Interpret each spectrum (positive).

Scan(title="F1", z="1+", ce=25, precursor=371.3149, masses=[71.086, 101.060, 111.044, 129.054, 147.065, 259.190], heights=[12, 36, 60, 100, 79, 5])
Level 2: Di(2-ethylhexyl) adipate | C22H42O4 | [M+H]+ | C(OC(=O)CCCCC(=O)OCC(CC)CCCC)C(CC)CCCC. Compound class: Lipids and lipid-like molecules / Fatty Acyls. Retention 804 s.
Assigned peaks: 259.190 C14H27O4+ (piece *OC(=O)CCCCC(=O)OCC(CC)CCCC); 147.065 C6H11O4+; 129.054 C6H9O3+; 111.044 C6H7O2+; 101.060 C5H9O2+; 71.086 C5H11+

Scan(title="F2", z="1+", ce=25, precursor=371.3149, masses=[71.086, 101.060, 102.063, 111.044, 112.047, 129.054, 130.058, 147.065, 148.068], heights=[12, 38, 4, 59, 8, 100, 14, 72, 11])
Putatively Di(2-ethylhexyl) adipate (C22H42O4, [M+H]+): CCCCC(CC)COC(=O)CCCCC(=O)OCC(CC)CCCC. Compound class: Lipids and lipid-like molecules > Fatty Acyls. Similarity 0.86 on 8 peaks. Retention 804 s.
Assigned peaks: 147.065 C6H11O4+; 129.054 C6H9O3+; 111.044 C6H7O2+; 101.060 C5H9O2+; 71.086 C5H11+

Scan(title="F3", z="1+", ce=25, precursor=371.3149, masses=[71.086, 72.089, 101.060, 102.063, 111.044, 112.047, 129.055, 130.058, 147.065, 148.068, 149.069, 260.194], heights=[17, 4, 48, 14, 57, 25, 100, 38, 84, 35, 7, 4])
[M+H]+ of C22H42O4. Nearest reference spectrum Di(2-ethylhexyl) adipate, CCCCC(CC)COC(=O)CCCCC(=O)OCC(CC)CCCC; the fit is partial, so an isomer is as likely. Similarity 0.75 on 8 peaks. Retention 805 s.
Assigned peaks: 147.065 C6H11O4+; 129.055 C6H9O3+; 111.044 C6H7O2+; 101.060 C5H9O2+; 71.086 C5H11+

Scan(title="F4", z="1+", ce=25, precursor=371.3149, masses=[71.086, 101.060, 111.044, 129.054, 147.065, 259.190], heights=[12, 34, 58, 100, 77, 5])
[M+H]+, C22H42O4, CCCCC(CC)COC(=O)CCCCC(=O)OCC(CC)CCCC, Di(2-ethylhexyl) adipate [level 2]. Retention 814 s.
Assigned peaks: 259.190 C14H27O4+ (piece *OC(=O)CCCCC(=O)OCC(CC)CCCC); 147.065 C6H11O4+; 129.054 C6H9O3+; 111.044 C6H7O2+; 101.060 C5H9O2+; 71.086 C5H11+

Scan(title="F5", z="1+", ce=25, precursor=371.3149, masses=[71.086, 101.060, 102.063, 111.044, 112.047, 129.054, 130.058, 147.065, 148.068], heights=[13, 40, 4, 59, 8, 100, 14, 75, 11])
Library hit: Di(2-ethylhexyl) adipate; C22H42O4; [M+H]+; CCCCC(CC)COC(=O)CCCCC(=O)OCC(CC)CCCC. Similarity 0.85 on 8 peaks. Retention 815 s.
Assigned peaks: 147.065 C6H11O4+; 129.054 C6H9O3+; 111.044 C6H7O2+; 101.060 C5H9O2+; 71.086 C5H11+

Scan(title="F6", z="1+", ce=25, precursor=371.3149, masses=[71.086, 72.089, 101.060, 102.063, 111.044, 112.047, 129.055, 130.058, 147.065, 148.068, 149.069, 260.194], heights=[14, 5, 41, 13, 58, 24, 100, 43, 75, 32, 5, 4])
Formula C22H42O4, ion [M+H]+. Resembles Di(2-ethylhexyl) adipate (CCCCC(CC)COC(=O)CCCCC(=O)OCC(CC)CCCC) but not peak for peak; possibly an isomer. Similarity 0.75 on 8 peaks. Retention 817 s.
Assigned peaks: 147.065 C6H11O4+; 129.055 C6H9O3+; 111.044 C6H7O2+; 101.060 C5H9O2+; 71.086 C5H11+

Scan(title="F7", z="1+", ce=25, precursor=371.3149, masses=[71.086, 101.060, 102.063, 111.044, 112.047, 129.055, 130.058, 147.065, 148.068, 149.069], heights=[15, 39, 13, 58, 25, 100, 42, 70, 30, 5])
[M+H]+ of C22H42O4. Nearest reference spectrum Di(2-ethylhexyl) adipate, CCCCC(CC)COC(=O)CCCCC(=O)OCC(CC)CCCC; the fit is partial, so an isomer is as likely. (Lipids and lipid-like molecules > Fatty Acyls). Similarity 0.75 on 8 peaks. Retention 824 s.
Assigned peaks: 147.065 C6H11O4+; 129.055 C6H9O3+; 111.044 C6H7O2+; 101.060 C5H9O2+; 71.086 C5H11+

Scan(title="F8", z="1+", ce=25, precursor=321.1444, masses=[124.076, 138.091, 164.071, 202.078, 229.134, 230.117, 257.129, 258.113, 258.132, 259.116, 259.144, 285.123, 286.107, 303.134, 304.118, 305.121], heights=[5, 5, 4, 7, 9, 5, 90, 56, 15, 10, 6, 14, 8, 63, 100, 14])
Composition C16H21N2O5+; not identified further. Retention 826 s.
Assigned peaks: 304.118 C16H18NO5+ (NH3 lost); 303.134 C16H19N2O4+ (H2O lost); 286.107 C16H16NO4+ (H2O + NH3 lost); 285.123 C16H17N2O3+ (2 H2O lost); 259.144 C15H19N2O2+ (CH2O3 lost); 258.113 C15H16NO3+ (CH5NO2 lost); 257.129 C15H17N2O2+ (CH2O2 + H2O lost); 230.117 C14H16NO2+ (C2H5NO3 lost); 229.134 C14H17N2O+ (C2H4O4 lost); 164.071 C9H10NO2+ (C7H11NO3 lost); 138.091 C8H12NO+ (C8H9NO4 lost); 124.076 C7H10NO+ (C9H11NO4 lost)

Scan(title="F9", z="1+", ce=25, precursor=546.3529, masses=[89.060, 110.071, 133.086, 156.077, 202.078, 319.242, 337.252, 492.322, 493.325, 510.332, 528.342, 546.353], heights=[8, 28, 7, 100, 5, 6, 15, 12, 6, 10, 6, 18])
Tentative: His-CA (C30H47N3O6, [M+H]+), CC(CCC(=O)NC(Cc1c[nH]cn1)C(=O)O)C1CCC2C3C(O)CC4CC(O)CCC4(C)C3CC(O)C12C, or a close isomer. Could also be His-bMCA (CC(CCC(=O)NC(Cc1c[nH]cn1)C(=O)O)C1CCC2C3C(O)C(O)C4CC(O)CCC4(C)C3CCC12C). Retention 827 s.
Assigned peaks: 546.353 C30H48N3O6+ precursor; 528.342 C30H46N3O5+ (H2O lost); 510.332 C30H44N3O4+ (2 H2O lost); 492.322 C30H42N3O3+ (3 H2O lost); 337.252 C24H33O+; 319.242 C24H31+; 156.077 C6H10N3O2+; 110.071 C5H8N3+

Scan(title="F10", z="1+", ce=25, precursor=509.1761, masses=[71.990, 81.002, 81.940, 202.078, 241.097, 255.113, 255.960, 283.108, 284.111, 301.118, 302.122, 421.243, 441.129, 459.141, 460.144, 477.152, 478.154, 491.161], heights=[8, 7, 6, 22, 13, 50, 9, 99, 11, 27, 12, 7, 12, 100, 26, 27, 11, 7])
No confident match or formula. Retention 833 s.

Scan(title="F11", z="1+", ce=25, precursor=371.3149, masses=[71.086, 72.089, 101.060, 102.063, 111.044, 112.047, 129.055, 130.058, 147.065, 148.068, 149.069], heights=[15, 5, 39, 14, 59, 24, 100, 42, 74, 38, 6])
Formula C22H42O4, ion [M+H]+. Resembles Di(2-ethylhexyl) adipate (CCCCC(CC)COC(=O)CCCCC(=O)OCC(CC)CCCC) but not peak for peak; possibly an isomer. Compound class: Fatty Acyls. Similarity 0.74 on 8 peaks. Retention 835 s.
Assigned peaks: 147.065 C6H11O4+; 129.055 C6H9O3+; 111.044 C6H7O2+; 101.060 C5H9O2+; 71.086 C5H11+

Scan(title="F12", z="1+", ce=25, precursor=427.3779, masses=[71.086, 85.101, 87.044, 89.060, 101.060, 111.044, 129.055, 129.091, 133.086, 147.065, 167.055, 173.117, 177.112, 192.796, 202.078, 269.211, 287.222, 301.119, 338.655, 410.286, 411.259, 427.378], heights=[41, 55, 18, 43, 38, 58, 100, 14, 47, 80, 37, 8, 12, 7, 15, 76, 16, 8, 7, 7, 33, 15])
Likely formula C26H50O4 ([M+H]+, ion C26H51O4+). Class: Fatty Acyls. Retention 837 s.
Assigned peaks: 427.378 C26H51O4+ precursor; 287.222 C16H31O4+ (C10H20 lost); 269.211 C16H29O3+ (C10H22O lost); 173.117 C9H17O3+; 147.065 C6H11O4+; 129.091 C7H13O2+; 129.055 C6H9O3+; 111.044 C6H7O2+; 101.060 C5H9O2+; 87.044 C4H7O2+; 85.101 C6H13+; 71.086 C5H11+
Structure candidates for C26H50O4 [M+H]+, most likely first: bis(8-methylnonyl) hexanedioate, CC(C)CCCCCCCOC(=O)CCCCC(=O)OCCCCCCCC(C)C (20%); didecyl hexanedioate, CCCCCCCCCCOC(=O)CCCCC(=O)OCCCCCCCCCC (5%); CC(C)CCCC(C)CCOC(=O)CCCCC(=O)OCCC(C)CCCC(C)C (in silico) (4%); bis(5-methyl-2-propan-2-ylhexyl) hexanedioate, CC(C)CCC(COC(=O)CCCCC(=O)OCC(CCC(C)C)C(C)C)C(C)C (4%); bis(2-ethyloctyl) hexanedioate, CCCCCCC(CC)COC(=O)CCCCC(=O)OCC(CC)CCCCCC (4%); none of these (63%)

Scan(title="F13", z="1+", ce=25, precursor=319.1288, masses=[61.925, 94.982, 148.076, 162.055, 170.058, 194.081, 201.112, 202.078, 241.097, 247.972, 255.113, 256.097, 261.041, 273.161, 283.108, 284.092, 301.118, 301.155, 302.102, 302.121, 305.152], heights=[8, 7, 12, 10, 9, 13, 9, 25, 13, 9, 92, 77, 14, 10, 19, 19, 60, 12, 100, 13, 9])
Composition C16H19N2O5+; not identified further. Retention 838 s.
Assigned peaks: 302.102 C16H16NO5+ (NH3 lost); 301.118 C16H17N2O4+ (H2O lost); 284.092 C16H14NO4+ (H2O + NH3 lost); 283.108 C16H15N2O3+ (2 H2O lost); 256.097 C15H14NO3+ (CH5NO2 lost); 255.113 C15H15N2O2+ (CH2O2 + H2O lost); 241.097 C14H13N2O2+ (C2H6O3 lost); 194.081 C10H12NO3+ (C6H7NO2 lost); 162.055 C9H8NO2+ (C7H11NO3 lost); 148.076 C9H10NO+ (C7H9NO4 lost)

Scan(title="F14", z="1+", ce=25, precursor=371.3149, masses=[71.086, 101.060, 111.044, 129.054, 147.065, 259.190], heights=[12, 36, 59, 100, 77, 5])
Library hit: Di(2-ethylhexyl) adipate; C22H42O4; [M+H]+; C(CCC)C(CC)COC(=O)CCCCC(=O)OCC(CC)CCCC. Retention 844 s.
Assigned peaks: 259.190 C14H27O4+ (piece *OC(=O)CCCCC(=O)OCC(CC)CCCC); 147.065 C6H11O4+; 129.054 C6H9O3+; 111.044 C6H7O2+; 101.060 C5H9O2+; 71.086 C5H11+

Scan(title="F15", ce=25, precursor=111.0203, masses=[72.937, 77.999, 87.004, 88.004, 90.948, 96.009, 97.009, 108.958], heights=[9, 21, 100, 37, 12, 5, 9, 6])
Unknown. Retention 844 s.

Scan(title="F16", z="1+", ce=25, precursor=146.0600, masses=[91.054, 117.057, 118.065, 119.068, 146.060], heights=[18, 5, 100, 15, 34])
Composition C9H8NO+; not identified further. Retention 851 s.
Assigned peaks: 146.060 C9H8NO+ precursor; 118.065 C8H8N+ (CO lost); 91.054 C7H7+ (C2HNO lost)

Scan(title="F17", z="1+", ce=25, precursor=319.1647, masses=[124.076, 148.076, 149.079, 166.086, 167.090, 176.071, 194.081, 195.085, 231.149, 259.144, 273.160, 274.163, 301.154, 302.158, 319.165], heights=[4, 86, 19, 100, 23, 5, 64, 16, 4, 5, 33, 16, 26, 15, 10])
Likely formula C17H22N2O4 ([M+H]+, ion C17H23N2O4+). Retention 852 s.
Assigned peaks: 319.165 C17H23N2O4+ precursor; 301.154 C17H21N2O3+ (H2O lost); 273.160 C16H21N2O2+ (CH2O2 lost); 259.144 C15H19N2O2+ (C2H4O2 lost); 231.149 C14H19N2O+ (C3H4O3 lost); 194.081 C10H12NO3+ (C7H11NO lost); 176.071 C10H10NO2+ (C7H13NO2 lost); 166.086 C9H12NO2+ (C8H11NO2 lost); 148.076 C9H10NO+ (C8H13NO3 lost); 124.076 C7H10NO+ (C10H13NO3 lost)

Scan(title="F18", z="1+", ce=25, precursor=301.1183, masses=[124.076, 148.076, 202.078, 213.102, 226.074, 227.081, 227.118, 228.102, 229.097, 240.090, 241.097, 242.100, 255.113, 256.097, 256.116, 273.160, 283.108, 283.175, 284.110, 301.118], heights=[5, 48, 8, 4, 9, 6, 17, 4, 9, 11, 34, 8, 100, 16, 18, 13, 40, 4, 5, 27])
Composition C16H17N2O4+; not identified further. Retention 854 s.
Assigned peaks: 301.118 C16H17N2O4+ precursor; 283.108 C16H15N2O3+ (H2O lost); 256.097 C15H14NO3+ (CH3NO lost); 255.113 C15H15N2O2+ (CH2O2 lost); 241.097 C14H13N2O2+ (C2H4O2 lost); 240.090 C14H12N2O2+•; 229.097 C13H13N2O2+ (C3H4O2 lost); 228.102 C14H14NO2+ (C2H3NO2 lost); 227.118 C14H15N2O+ (C2H2O3 lost); 227.081 C13H11N2O2+ (C3H6O2 lost); 213.102 C13H13N2O+ (C3H4O3 lost); 148.076 C9H10NO+ (C7H7NO3 lost); 124.076 C7H10NO+ (C9H7NO3 lost)

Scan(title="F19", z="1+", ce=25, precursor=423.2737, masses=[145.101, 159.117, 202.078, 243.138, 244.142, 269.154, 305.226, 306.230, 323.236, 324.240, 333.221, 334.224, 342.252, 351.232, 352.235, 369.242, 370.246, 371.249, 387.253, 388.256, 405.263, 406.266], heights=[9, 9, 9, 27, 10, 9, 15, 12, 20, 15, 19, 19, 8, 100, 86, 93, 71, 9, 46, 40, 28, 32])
Likely formula C24H38O6 ([M+H]+, ion C24H39O6+). Class: Steroids and steroid derivatives. Retention 862 s.
Assigned peaks: 405.263 C24H37O5+ (H2O lost); 387.253 C24H35O4+ (2 H2O lost); 369.242 C24H33O3+ (3 H2O lost); 351.232 C24H31O2+ (H8O4 lost); 333.221 C24H29O+ (H10O5 lost); 323.236 C23H31O+ (CH8O5 lost); 305.226 C23H29+ (CH10O6 lost); 159.117 C12H15+; 145.101 C11H13+
Structure candidates for C24H38O6 [M+H]+, most likely first: CC(CCC(=O)O)C1CCC2C3C(O)CC4CC(O)CCC4(C)C3C(=O)C(O)C12C (20%); CC(CCC(=O)O)C1CCC2C3C(O)CC4CC(O)CCC4(C)C3(O)CC(=O)C12C (8%); CC(CCC(=O)O)C1CCC2C3C(=O)C(O)C4CC(O)CCC4(C)C3CC(O)C12C (7%); none of these (65%)

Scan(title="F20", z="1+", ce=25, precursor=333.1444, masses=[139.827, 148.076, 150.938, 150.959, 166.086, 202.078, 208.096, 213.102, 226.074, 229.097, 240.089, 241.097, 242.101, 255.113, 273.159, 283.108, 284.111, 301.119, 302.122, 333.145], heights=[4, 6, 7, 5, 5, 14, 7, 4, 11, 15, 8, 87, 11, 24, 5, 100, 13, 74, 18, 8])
Likely formula C17H20N2O5 ([M+H]+, ion C17H21N2O5+). Retention 862 s.
Assigned peaks: 333.145 C17H21N2O5+ precursor; 301.119 C16H17N2O4+ (CH4O lost); 283.108 C16H15N2O3+ (CH6O2 lost); 255.113 C15H15N2O2+ (C2H6O3 lost); 241.097 C14H13N2O2+ (C3H8O3 lost); 229.097 C13H13N2O2+ (C4H8O3 lost); 226.074 C13H10N2O2+•; 213.102 C13H13N2O+ (C4H8O4 lost); 208.096 C11H14NO3+ (C6H7NO2 lost); 166.086 C9H12NO2+ (C8H9NO3 lost); 148.076 C9H10NO+ (C8H11NO4 lost)

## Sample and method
Sample origin: Homo sapiens
MS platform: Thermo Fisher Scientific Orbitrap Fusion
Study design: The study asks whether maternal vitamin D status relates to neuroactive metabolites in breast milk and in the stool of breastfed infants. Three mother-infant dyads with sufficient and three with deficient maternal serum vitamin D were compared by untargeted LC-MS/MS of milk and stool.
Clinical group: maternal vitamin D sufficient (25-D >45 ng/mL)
Extract: methanol
Material: infant stool
This injection: chromatography: Reversed phase; Phenomenex Luna C18 (100 mm x 1 mm, 3-micron, 100 angstrom Pore); sample source: Infant Stool MS Ionization
Project: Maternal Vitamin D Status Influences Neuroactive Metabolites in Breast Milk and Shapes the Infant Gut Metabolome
